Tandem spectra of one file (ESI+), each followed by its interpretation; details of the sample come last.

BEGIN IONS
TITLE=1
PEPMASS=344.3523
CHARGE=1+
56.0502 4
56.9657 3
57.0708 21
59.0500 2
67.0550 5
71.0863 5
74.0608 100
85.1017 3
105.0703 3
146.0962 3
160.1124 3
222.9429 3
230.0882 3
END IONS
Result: C21H46NO2+; most likely C21H45NO2 as [M+H]+. No structure assigned. tR 483 s. CE 60.
Assigned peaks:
  m/z 74.0608 C3H8NO+
  m/z 71.0863 C5H11+
  m/z 67.0550 C5H7+
  m/z 57.0708 C4H9+
Structure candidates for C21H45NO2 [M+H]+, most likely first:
  1-amino-3-octadecoxypropan-2-ol, CCCCCCCCCCCCCCCCCCOCC(O)CN 0.10
  2-amino-3-octadecoxypropan-1-ol, CCCCCCCCCCCCCCCCCCOCC(N)CO 0.04
  other 0.86

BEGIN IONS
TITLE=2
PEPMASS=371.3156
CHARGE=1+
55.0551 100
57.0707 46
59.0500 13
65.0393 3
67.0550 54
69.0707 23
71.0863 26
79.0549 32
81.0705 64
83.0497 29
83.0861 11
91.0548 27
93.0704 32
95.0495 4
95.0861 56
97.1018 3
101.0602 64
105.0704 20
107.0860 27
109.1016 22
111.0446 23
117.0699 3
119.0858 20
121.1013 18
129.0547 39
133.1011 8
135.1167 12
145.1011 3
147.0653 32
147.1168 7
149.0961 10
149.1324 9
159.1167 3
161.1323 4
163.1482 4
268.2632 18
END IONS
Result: C22H43O4+; most likely C22H42O4 as [M+H]+. No structure assigned. Likely class: Fatty Acyls. tR 487 s. CE 60.
Assigned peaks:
  m/z 161.1323 C12H17+
  m/z 149.1324 C11H17+
  m/z 149.0961 C10H13O+
  m/z 147.1168 C11H15+
  m/z 147.0653 C6H11O4+
  m/z 135.1167 C10H15+
  m/z 133.1011 C10H13+
  m/z 129.0547 C6H9O3+
  m/z 121.1013 C9H13+
  m/z 119.0858 C9H11+
  m/z 111.0446 C6H7O2+
  m/z 109.1016 C8H13+
  m/z 107.0860 C8H11+
  m/z 105.0704 C8H9+
  m/z 101.0602 C5H9O2+
  m/z 95.0861 C7H11+
  m/z 95.0495 C6H7O+
  m/z 93.0704 C7H9+
  m/z 91.0548 C7H7+
  m/z 83.0861 C6H11+
  m/z 83.0497 C5H7O+
  m/z 81.0705 C6H9+
  m/z 79.0549 C6H7+
  m/z 71.0863 C5H11+
  m/z 69.0707 C5H9+
  m/z 67.0550 C5H7+
  m/z 59.0500 C3H7O+
  m/z 57.0707 C4H9+
  m/z 55.0551 C4H7+
Structure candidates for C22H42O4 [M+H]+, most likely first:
  Di(2-ethylhexyl) adipate, CCCCC(CC)COC(=O)CCCCC(=O)OCC(CC)CCCC 0.18
  6-hexadecoxy-6-oxohexanoic acid, CCCCCCCCCCCCCCCCOC(=O)CCCCC(=O)O 0.08
  6-hexadecan-7-yloxy-6-oxohexanoic acid, CCCCCCCCCC(CCCCCC)OC(=O)CCCCC(=O)O 0.04
  other 0.70

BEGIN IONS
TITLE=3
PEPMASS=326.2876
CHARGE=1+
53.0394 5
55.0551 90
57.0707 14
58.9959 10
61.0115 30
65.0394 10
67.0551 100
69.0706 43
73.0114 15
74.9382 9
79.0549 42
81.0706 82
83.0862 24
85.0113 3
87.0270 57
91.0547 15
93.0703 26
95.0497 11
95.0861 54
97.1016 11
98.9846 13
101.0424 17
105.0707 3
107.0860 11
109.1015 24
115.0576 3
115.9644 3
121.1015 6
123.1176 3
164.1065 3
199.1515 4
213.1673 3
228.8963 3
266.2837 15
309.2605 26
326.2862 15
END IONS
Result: Composition C20H40NS+; not identified further. tR 489 s. CE 60.
Assigned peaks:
  m/z 326.2862 C20H40NS+ precursor
  m/z 199.1515 C12H23S+
  m/z 121.1015 C9H13+
  m/z 109.1015 C8H13+
  m/z 107.0860 C8H11+
  m/z 101.0424 C5H9S+
  m/z 97.1016 C7H13+
  m/z 95.0861 C7H11+
  m/z 93.0703 C7H9+
  m/z 91.0547 C7H7+
  m/z 87.0270 C4H7S+
  m/z 83.0862 C6H11+
  m/z 81.0706 C6H9+
  m/z 79.0549 C6H7+
  m/z 73.0114 C3H5S+
  m/z 69.0706 C5H9+
  m/z 67.0551 C5H7+
  m/z 65.0394 C5H5+
  m/z 61.0115 C2H5S+
  m/z 58.9959 C2H3S+
  m/z 57.0707 C4H9+
  m/z 55.0551 C4H7+
  m/z 53.0394 C4H5+

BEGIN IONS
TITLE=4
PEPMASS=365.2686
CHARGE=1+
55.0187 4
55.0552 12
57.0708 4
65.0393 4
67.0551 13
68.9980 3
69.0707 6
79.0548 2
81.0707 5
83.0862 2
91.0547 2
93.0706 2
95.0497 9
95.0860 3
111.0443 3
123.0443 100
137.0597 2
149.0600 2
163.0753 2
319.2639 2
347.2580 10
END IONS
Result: Composition C22H37O4+; not identified further. Likely class: Fatty Acyls. tR 494 s. CE 60.
Assigned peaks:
  m/z 123.0443 C7H7O2+
  m/z 95.0497 C6H7O+
  m/z 81.0707 C6H9+
  m/z 69.0707 C5H9+
  m/z 67.0551 C5H7+
  m/z 55.0552 C4H7+

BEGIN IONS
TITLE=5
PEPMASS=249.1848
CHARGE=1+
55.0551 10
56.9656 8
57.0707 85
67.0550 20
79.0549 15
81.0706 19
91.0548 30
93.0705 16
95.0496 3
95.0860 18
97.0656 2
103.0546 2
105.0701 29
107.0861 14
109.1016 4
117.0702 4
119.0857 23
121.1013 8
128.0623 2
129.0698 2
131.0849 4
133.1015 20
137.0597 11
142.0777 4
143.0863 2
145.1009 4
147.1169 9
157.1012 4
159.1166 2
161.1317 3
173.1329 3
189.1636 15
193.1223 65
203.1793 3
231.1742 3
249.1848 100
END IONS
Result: C16H25O2+; most likely C16H24O2 as [M+H]+. No structure assigned. tR 500 s. CE 60.
Assigned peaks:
  m/z 249.1848 C16H25O2+ precursor
  m/z 193.1223 C12H17O2+
  m/z 147.1169 C11H15+
  m/z 145.1009 C11H13+
  m/z 137.0597 C8H9O2+
  m/z 133.1015 C10H13+
  m/z 121.1013 C9H13+
  m/z 119.0857 C9H11+
  m/z 117.0702 C9H9+
  m/z 109.1016 C8H13+
  m/z 107.0861 C8H11+
  m/z 105.0701 C8H9+
  m/z 95.0860 C7H11+
  m/z 93.0705 C7H9+
  m/z 91.0548 C7H7+
  m/z 81.0706 C6H9+
  m/z 79.0549 C6H7+
  m/z 67.0550 C5H7+
  m/z 57.0707 C4H9+
  m/z 55.0551 C4H7+

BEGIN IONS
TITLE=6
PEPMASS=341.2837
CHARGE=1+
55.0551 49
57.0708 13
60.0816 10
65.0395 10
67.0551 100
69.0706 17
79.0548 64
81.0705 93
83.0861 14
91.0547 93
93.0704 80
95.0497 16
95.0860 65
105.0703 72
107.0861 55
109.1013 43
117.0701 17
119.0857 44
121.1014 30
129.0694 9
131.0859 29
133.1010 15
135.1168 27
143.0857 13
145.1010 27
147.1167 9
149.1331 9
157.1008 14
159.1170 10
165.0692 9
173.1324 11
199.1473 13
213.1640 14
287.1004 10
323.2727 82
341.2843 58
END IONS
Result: Composition C24H37O+; not identified further. tR 511 s. CE 60.
Assigned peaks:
  m/z 341.2843 C24H37O+ precursor
  m/z 213.1640 C16H21+
  m/z 173.1324 C13H17+
  m/z 159.1170 C12H15+
  m/z 149.1331 C11H17+
  m/z 147.1167 C11H15+
  m/z 145.1010 C11H13+
  m/z 143.0857 C11H11+
  m/z 135.1168 C10H15+
  m/z 133.1010 C10H13+
  m/z 131.0859 C10H11+
  m/z 121.1014 C9H13+
  m/z 119.0857 C9H11+
  m/z 117.0701 C9H9+
  m/z 109.1013 C8H13+
  m/z 107.0861 C8H11+
  m/z 105.0703 C8H9+
  m/z 95.0860 C7H11+
  m/z 95.0497 C6H7O+
  m/z 93.0704 C7H9+
  m/z 91.0547 C7H7+
  m/z 83.0861 C6H11+
  m/z 81.0705 C6H9+
  m/z 79.0548 C6H7+
  m/z 69.0706 C5H9+
  m/z 67.0551 C5H7+
  m/z 65.0395 C5H5+
  m/z 57.0708 C4H9+
  m/z 55.0551 C4H7+

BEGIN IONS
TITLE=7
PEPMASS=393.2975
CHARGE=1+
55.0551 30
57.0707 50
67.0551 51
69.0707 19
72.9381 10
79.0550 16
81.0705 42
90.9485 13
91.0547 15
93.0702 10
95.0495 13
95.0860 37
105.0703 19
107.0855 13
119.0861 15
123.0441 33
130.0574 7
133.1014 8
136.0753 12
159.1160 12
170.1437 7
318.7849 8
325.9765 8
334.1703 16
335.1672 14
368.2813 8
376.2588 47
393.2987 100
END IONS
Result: C22H42NaO4+; most likely C22H42O4 as [M+Na]+. No structure assigned. tR 513 s. CE 60.
Assigned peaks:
  m/z 393.2987 C22H42NaO4+ precursor
  m/z 133.1014 C10H13+
  m/z 123.0441 C7H7O2+
  m/z 119.0861 C9H11+
  m/z 107.0855 C8H11+
  m/z 105.0703 C8H9+
  m/z 95.0860 C7H11+
  m/z 95.0495 C6H7O+
  m/z 93.0702 C7H9+
  m/z 91.0547 C7H7+
  m/z 81.0705 C6H9+
  m/z 79.0550 C6H7+
  m/z 69.0707 C5H9+
  m/z 67.0551 C5H7+
  m/z 57.0707 C4H9+
  m/z 55.0551 C4H7+
Structure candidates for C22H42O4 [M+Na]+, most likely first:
  Docosanedioate, O=C(O)CCCCCCCCCCCCCCCCCCCCC(=O)O 0.17
  other 0.83

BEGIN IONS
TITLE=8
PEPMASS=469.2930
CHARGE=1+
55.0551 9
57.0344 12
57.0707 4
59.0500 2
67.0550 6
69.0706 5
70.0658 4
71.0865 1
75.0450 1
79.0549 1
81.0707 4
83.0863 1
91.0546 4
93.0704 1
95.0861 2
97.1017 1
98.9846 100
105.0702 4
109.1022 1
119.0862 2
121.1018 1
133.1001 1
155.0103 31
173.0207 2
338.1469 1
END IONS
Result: Lipid LPG O-16:1 (C22H45O8P, [M+H]+); chains and positions are not fixed. tR 513 s. CE 60.
Assigned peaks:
  m/z 155.0103 C3H8O5P+
  m/z 105.0702 C8H9+
  m/z 98.9846 H4O4P+
  m/z 69.0706 C5H9+
  m/z 67.0550 C5H7+
  m/z 57.0344 C3H5O+
  m/z 55.0551 C4H7+

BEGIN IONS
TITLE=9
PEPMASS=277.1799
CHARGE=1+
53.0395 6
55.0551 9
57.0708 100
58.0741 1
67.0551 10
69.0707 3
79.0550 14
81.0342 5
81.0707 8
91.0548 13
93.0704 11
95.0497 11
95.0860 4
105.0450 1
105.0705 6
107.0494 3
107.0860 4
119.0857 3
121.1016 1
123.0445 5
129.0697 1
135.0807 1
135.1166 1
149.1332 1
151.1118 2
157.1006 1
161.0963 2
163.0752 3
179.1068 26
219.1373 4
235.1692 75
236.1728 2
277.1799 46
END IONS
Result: Composition C17H25O3+; not identified further. tR 515 s. CE 60.
Assigned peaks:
  m/z 277.1799 C17H25O3+ precursor
  m/z 179.1068 C11H15O2+
  m/z 123.0445 C7H7O2+
  m/z 105.0705 C8H9+
  m/z 95.0497 C6H7O+
  m/z 93.0704 C7H9+
  m/z 91.0548 C7H7+
  m/z 81.0707 C6H9+
  m/z 81.0342 C5H5O+
  m/z 79.0550 C6H7+
  m/z 67.0551 C5H7+
  m/z 57.0708 C4H9+
  m/z 55.0551 C4H7+
  m/z 53.0395 C4H5+

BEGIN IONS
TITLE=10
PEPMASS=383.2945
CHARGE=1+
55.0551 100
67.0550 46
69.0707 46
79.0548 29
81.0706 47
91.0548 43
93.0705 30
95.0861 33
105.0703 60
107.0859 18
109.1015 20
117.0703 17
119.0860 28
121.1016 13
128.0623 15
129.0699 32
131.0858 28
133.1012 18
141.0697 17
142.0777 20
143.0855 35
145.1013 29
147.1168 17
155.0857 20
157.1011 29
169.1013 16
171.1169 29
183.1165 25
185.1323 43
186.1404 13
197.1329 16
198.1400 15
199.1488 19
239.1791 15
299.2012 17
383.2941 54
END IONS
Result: Composition C26H39O2+; not identified further. tR 526 s. CE 60.
Assigned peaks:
  m/z 383.2941 C26H39O2+ precursor
  m/z 299.2012 C20H27O2+
  m/z 199.1488 C15H19+
  m/z 197.1329 C15H17+
  m/z 186.1404 C14H18+•
  m/z 171.1169 C13H15+
  m/z 169.1013 C13H13+
  m/z 157.1011 C12H13+
  m/z 155.0857 C12H11+
  m/z 147.1168 C11H15+
  m/z 145.1013 C11H13+
  m/z 143.0855 C11H11+
  m/z 142.0777 C11H10+•
  m/z 141.0697 C11H9+
  m/z 133.1012 C10H13+
  m/z 131.0858 C10H11+
  m/z 129.0699 C10H9+
  m/z 128.0623 C10H8+•
  m/z 121.1016 C9H13+
  m/z 119.0860 C9H11+
  m/z 117.0703 C9H9+
  m/z 109.1015 C8H13+
  m/z 107.0859 C8H11+
  m/z 105.0703 C8H9+
  m/z 95.0861 C7H11+
  m/z 93.0705 C7H9+
  m/z 91.0548 C7H7+
  m/z 81.0706 C6H9+
  m/z 79.0548 C6H7+
  m/z 69.0707 C5H9+
  m/z 67.0550 C5H7+
  m/z 55.0551 C4H7+
Structure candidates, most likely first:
  CC(CCC(=O)O)C1CC=C2C3=C(CCC21C)C1(C)CCC(O)C(C)(C)C1CC3 as [M+H-H2O]+ 0.26
  CC=C1C(O)C2C(CCC3(C)C(C(C)CCC(=O)O)CCC23)C2(C)CCC(O)CC12 as [M+H-2H2O]+ 0.04
  other 0.70

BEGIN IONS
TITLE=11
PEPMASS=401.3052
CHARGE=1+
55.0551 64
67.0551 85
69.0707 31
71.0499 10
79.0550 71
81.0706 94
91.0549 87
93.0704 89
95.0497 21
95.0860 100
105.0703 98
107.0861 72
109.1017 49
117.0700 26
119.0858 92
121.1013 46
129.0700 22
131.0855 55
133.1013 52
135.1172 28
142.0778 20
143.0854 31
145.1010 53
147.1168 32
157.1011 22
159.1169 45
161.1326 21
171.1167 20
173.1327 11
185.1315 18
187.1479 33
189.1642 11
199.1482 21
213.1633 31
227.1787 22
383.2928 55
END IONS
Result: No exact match. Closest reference: Zizyberanalic acid, C=C(C)C1CCC2(C(=O)O)CCC3(C)C(CCC4C5(C)C(C=O)C(O)C(C)(C)C5CCC43C)C12 ([M+H]+ 471.3469), shifted by -70.0419 (-C4H6O). 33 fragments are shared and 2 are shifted. Formula C26H40O3, [M+H]+. The scaffold is a hypothesis. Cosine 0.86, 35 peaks. tR 528 s. CE 60.
Assigned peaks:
  m/z 173.1327 C13H17+
  m/z 171.1167 C13H15+
  m/z 161.1326 C12H17+
  m/z 159.1169 C12H15+
  m/z 157.1011 C12H13+
  m/z 147.1168 C11H15+
  m/z 145.1010 C11H13+
  m/z 143.0854 C11H11+
  m/z 142.0778 C11H10+•
  m/z 135.1172 C10H15+
  m/z 133.1013 C10H13+
  m/z 131.0855 C10H11+
  m/z 129.0700 C10H9+
  m/z 121.1013 C9H13+
  m/z 119.0858 C9H11+
  m/z 117.0700 C9H9+
  m/z 109.1017 C8H13+
  m/z 107.0861 C8H11+
  m/z 105.0703 C8H9+
  m/z 95.0860 C7H11+
  m/z 95.0497 C6H7O+
  m/z 93.0704 C7H9+
  m/z 91.0549 C7H7+
  m/z 81.0706 C6H9+
  m/z 79.0550 C6H7+
  m/z 69.0707 C5H9+
  m/z 67.0551 C5H7+
  m/z 55.0551 C4H7+

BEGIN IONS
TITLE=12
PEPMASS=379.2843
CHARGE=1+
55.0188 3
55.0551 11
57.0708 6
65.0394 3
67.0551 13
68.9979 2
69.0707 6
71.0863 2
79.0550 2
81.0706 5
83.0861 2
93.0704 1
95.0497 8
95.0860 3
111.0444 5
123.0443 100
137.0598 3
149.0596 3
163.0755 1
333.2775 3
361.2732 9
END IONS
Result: C23H39O4+; most likely C23H38O4 as [M+H]+. No structure assigned. tR 530 s. CE 60.
Assigned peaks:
  m/z 123.0443 C7H7O2+
  m/z 111.0444 C6H7O2+
  m/z 95.0497 C6H7O+
  m/z 81.0706 C6H9+
  m/z 69.0707 C5H9+
  m/z 67.0551 C5H7+
  m/z 57.0708 C4H9+
  m/z 55.0551 C4H7+
Structure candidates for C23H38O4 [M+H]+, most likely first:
  17-(3,5-dihydroxyphenyl)heptadecanoic acid, O=C(O)CCCCCCCCCCCCCCCCc1cc(O)cc(O)c1 (in silico) 0.11
  other 0.89

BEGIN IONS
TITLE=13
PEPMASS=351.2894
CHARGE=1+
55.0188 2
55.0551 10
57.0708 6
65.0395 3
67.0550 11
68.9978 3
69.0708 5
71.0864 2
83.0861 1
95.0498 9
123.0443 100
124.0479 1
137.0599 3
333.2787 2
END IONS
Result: C22H39O3+; most likely C22H38O3 as [M+H]+. No structure assigned. Likely class: Fatty Acyls. tR 531 s. CE 60.
Assigned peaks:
  m/z 123.0443 C7H7O2+
  m/z 95.0498 C6H7O+
  m/z 69.0708 C5H9+
  m/z 67.0550 C5H7+
  m/z 57.0708 C4H9+
  m/z 55.0551 C4H7+
Structure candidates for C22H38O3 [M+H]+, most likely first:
  5-(15-hydroxyhexadecyl)benzene-1,3-diol, CC(O)CCCCCCCCCCCCCCc1cc(O)cc(O)c1 0.19
  CCCCCCCCCCCCCCC(O)Cc1cc(O)cc(O)c1 (in silico) 0.10
  other 0.71

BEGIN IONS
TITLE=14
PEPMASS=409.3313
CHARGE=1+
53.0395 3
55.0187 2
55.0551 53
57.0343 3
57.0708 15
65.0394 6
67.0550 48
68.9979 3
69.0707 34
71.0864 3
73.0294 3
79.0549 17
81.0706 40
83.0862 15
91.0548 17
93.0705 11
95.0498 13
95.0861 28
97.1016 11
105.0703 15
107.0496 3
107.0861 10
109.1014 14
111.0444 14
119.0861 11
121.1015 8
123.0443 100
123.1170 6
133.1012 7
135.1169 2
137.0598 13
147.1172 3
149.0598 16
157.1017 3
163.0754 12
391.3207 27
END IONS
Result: C25H45O4+; most likely C25H44O4 as [M+H]+. No structure assigned. Likely class: Fatty Acyls. tR 533 s. CE 60.
Assigned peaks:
  m/z 163.0754 C10H11O2+
  m/z 149.0598 C9H9O2+
  m/z 137.0598 C8H9O2+
  m/z 133.1012 C10H13+
  m/z 123.1170 C9H15+
  m/z 123.0443 C7H7O2+
  m/z 121.1015 C9H13+
  m/z 119.0861 C9H11+
  m/z 111.0444 C6H7O2+
  m/z 109.1014 C8H13+
  m/z 107.0861 C8H11+
  m/z 105.0703 C8H9+
  m/z 97.1016 C7H13+
  m/z 95.0861 C7H11+
  m/z 95.0498 C6H7O+
  m/z 93.0705 C7H9+
  m/z 91.0548 C7H7+
  m/z 83.0862 C6H11+
  m/z 81.0706 C6H9+
  m/z 79.0549 C6H7+
  m/z 69.0707 C5H9+
  m/z 67.0550 C5H7+
  m/z 65.0394 C5H5+
  m/z 57.0708 C4H9+
  m/z 55.0551 C4H7+

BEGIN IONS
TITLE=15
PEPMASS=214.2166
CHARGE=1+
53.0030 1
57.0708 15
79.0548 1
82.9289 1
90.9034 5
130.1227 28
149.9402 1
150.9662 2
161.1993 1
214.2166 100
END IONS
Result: C13H28NO+; most likely C13H27NO as [M+H]+. No structure assigned. tR 533 s. CE 60.
Assigned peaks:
  m/z 214.2166 C13H28NO+ precursor
  m/z 130.1227 C7H16NO+
  m/z 79.0548 C6H7+
  m/z 57.0708 C4H9+
Structure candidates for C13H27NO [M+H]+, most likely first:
  N-hexylheptanamide, CCCCCCNC(=O)CCCCCC 0.14
  other 0.86

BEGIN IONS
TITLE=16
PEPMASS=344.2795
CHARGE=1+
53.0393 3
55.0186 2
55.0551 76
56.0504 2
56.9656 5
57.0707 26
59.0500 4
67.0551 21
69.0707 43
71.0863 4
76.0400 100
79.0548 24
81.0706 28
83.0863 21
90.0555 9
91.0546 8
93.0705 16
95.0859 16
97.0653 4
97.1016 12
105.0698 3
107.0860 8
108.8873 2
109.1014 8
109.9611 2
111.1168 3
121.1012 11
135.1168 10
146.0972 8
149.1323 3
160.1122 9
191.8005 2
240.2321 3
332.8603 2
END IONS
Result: Composition C19H38NO4+; not identified further. Likely class: Carboxylic acids and derivatives. tR 542 s. CE 60.
Assigned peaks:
  m/z 160.1122 C11H14N+
  m/z 146.0972 C10H12N+
  m/z 135.1168 C10H15+
  m/z 121.1012 C9H13+
  m/z 109.1014 C8H13+
  m/z 107.0860 C8H11+
  m/z 97.1016 C7H13+
  m/z 97.0653 C6H9O+
  m/z 95.0859 C7H11+
  m/z 93.0705 C7H9+
  m/z 91.0546 C7H7+
  m/z 90.0555 C3H8NO2+
  m/z 83.0863 C6H11+
  m/z 81.0706 C6H9+
  m/z 79.0548 C6H7+
  m/z 76.0400 C2H6NO2+
  m/z 71.0863 C5H11+
  m/z 69.0707 C5H9+
  m/z 67.0551 C5H7+
  m/z 57.0707 C4H9+
  m/z 55.0551 C4H7+

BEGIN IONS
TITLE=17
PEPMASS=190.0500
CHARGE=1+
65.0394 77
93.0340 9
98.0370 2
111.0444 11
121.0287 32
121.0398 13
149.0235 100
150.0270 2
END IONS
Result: Composition C10H8NO3+; not identified further. tR 543 s. CE 60.
Assigned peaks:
  m/z 149.0235 C8H5O3+
  m/z 121.0287 C7H5O2+
  m/z 93.0340 C6H5O+
  m/z 65.0394 C5H5+

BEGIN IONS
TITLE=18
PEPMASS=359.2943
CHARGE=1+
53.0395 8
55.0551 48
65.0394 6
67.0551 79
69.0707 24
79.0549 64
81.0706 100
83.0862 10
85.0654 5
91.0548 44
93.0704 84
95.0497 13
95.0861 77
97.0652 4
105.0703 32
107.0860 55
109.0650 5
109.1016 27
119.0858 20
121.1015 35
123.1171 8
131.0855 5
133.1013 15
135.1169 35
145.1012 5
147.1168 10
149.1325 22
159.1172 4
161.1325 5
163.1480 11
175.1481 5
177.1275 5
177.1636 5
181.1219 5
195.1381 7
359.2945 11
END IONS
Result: Composition C24H39O2+; not identified further. tR 546 s. CE 60.
Assigned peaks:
  m/z 359.2945 C24H39O2+ precursor
  m/z 195.1381 C12H19O2+
  m/z 177.1275 C12H17O+
  m/z 175.1481 C13H19+
  m/z 163.1480 C12H19+
  m/z 161.1325 C12H17+
  m/z 149.1325 C11H17+
  m/z 147.1168 C11H15+
  m/z 145.1012 C11H13+
  m/z 135.1169 C10H15+
  m/z 133.1013 C10H13+
  m/z 131.0855 C10H11+
  m/z 123.1171 C9H15+
  m/z 121.1015 C9H13+
  m/z 119.0858 C9H11+
  m/z 109.1016 C8H13+
  m/z 109.0650 C7H9O+
  m/z 107.0860 C8H11+
  m/z 105.0703 C8H9+
  m/z 95.0861 C7H11+
  m/z 95.0497 C6H7O+
  m/z 93.0704 C7H9+
  m/z 91.0548 C7H7+
  m/z 85.0654 C5H9O+
  m/z 83.0862 C6H11+
  m/z 81.0706 C6H9+
  m/z 79.0549 C6H7+
  m/z 69.0707 C5H9+
  m/z 67.0551 C5H7+
  m/z 65.0394 C5H5+
  m/z 55.0551 C4H7+
  m/z 53.0395 C4H5+

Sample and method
Organism: Rattus norvegicus
Instrument: Thermo Q Exactive Orbitrap
Time: 2 weeks
Health: CCl4-induced liver fibrosis
Dose: 0.07875 g/kg body weight
Treatment: Rhododendron molle extract
Material: feces
Sample: sample source: RM
Data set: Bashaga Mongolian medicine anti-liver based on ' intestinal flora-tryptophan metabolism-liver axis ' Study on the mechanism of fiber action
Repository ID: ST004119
